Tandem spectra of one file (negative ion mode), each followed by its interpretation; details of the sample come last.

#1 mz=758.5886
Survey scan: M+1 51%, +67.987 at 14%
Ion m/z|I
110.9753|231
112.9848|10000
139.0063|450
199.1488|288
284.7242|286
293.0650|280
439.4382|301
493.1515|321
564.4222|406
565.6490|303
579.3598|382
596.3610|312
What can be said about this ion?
The ion is C44H81NNaO7-. This ion alone may not settle the call. (p = 0.98). tR 9.3 min. Energy setting: 35.
Peak formulas, by exact mass: 112.9848: C2H2NaO4-

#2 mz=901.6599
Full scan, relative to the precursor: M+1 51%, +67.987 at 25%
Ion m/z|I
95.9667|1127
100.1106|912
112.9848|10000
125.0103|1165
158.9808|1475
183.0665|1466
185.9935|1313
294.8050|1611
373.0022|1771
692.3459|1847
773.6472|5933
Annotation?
The ion is C47H95N2NaO10P-. This ion alone may not settle the call. (p = 0.94). tR 9.3 min. Energy setting: 35.
Peak formulas, by exact mass: 185.9935: C4H6NNaO4P-; 112.9848: C2H2NaO4-

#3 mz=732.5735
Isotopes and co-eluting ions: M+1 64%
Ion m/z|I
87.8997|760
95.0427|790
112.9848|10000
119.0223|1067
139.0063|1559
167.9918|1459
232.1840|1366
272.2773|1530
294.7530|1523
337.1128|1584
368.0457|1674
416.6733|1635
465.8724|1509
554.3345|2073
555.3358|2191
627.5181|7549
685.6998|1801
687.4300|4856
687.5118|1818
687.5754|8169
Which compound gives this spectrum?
The ion is C42H79NNaO7-. This ion alone may not settle the call. (p = 0.98). tR 9.3 min. Energy setting: 35.
Peak formulas, by exact mass: 687.5118: C40H72NaO7-; 112.9848: C2H2NaO4-

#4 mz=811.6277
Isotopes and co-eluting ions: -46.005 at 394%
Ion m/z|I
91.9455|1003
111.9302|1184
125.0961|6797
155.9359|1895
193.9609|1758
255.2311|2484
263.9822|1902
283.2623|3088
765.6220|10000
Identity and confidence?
The ion is C47H87O10-. (p = 0.99). tR 9.0 min. Energy setting: 35.
Peak formulas, by exact mass: 765.6220: C46H85O8-; 283.2623: C18H35O2-; 255.2311: C16H31O2-; 125.0961: C8H13O-

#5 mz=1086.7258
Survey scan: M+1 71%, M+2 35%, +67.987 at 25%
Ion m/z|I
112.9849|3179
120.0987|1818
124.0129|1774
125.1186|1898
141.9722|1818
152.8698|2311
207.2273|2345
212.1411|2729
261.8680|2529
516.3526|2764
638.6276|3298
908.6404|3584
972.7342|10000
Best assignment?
The ion is C56H105NNaO17-. This ion alone may not settle the call. (p = 0.95). tR 9.5 min. Energy setting: 35.
Peak formulas, by exact mass: 908.6404: C49H91NNaO12-; 638.6276: C44H80NO-; 212.1411: C13H19NNa-; 112.9849: C2H2NaO4-

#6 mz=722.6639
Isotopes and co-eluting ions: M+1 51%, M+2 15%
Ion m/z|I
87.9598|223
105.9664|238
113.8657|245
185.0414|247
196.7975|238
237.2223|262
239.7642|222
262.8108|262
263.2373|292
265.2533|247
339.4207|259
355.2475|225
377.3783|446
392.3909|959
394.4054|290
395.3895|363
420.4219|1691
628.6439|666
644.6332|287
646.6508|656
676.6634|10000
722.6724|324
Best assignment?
The ion is C45H88NO5-. (p = 1.00). tR 11.0 min. Energy setting: 35.
Peak formulas, by exact mass: 722.6724: C45H88NO5- precursor; 676.6634: C44H86NO3-; 646.6508: C43H84NO2-; 628.6439: C43H82NO-; 420.4219: C28H54NO-; 392.3909: C26H50NO-; 377.3783: C26H49O-

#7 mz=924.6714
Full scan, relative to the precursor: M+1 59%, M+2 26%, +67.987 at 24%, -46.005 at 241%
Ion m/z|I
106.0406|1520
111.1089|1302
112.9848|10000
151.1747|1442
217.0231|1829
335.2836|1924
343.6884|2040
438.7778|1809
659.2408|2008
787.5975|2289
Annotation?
The ion is C50H95NNaO12-. This ion alone may not settle the call. (p = 0.98). tR 9.8 min. Energy setting: 35.
Peak formulas, by exact mass: 112.9848: C2H2NaO4-

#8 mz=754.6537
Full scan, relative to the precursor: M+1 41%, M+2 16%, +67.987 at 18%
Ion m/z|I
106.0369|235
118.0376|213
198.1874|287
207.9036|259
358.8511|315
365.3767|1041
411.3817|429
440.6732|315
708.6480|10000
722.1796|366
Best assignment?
The ion is C45H88NO7-. (p = 1.00). tR 9.8 min. Energy setting: 35.
Peak formulas, by exact mass: 708.6480: C44H86NO5-; 411.3817: C26H51O3-; 365.3767: C25H49O-

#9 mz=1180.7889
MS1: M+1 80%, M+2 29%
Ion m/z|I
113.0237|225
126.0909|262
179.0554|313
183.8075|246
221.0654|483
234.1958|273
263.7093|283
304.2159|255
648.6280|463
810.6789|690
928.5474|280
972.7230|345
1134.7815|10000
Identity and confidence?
The ion is C61H114NO20-. Class: Sphingolipids. (p = 0.99). tR 9.3 min. Energy setting: 35.
Peak formulas, by exact mass: 1134.7815: C60H112NO18-; 810.6789: C48H92NO8-; 221.0654: C8H13O7-

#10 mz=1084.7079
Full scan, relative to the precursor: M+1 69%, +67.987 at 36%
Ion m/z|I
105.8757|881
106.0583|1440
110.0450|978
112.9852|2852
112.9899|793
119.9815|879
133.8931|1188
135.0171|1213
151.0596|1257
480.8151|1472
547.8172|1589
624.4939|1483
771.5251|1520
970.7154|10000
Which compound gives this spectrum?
The ion is C56H103NNaO17-. This ion alone may not settle the call. (p = 0.97). tR 8.9 min. Energy setting: 35.
Peak formulas, by exact mass: 624.4939: C38H67NNaO4-; 151.0596: C5H11O5-; 112.9852: C2H2NaO4-; 110.0450: C2H8NO4-

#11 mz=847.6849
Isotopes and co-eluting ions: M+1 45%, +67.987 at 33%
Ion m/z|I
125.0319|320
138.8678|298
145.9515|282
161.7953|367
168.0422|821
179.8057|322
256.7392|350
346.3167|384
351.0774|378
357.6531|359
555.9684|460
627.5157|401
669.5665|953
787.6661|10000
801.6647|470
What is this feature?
Lipid: SM 41:0;O2 (C46H95N2O6P, [M+HCOO]-). Sum composition; the individual chains are not resolved. tR 9.6 min. Energy setting: 35.
Peak formulas, by exact mass: 787.6661: C45H92N2O6P-; 168.0422: C4H11NO4P-

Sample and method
Species: Homo sapiens
Acquired on: Obitrap ID-X Tribrid
Run details: material: tibial bone; method: HILIC, negative ESI, metabolomics; time: 2-10 days (fresh, pre-placement); decomposition stage: Fresh; clinical group: deceased body donor
Dataset: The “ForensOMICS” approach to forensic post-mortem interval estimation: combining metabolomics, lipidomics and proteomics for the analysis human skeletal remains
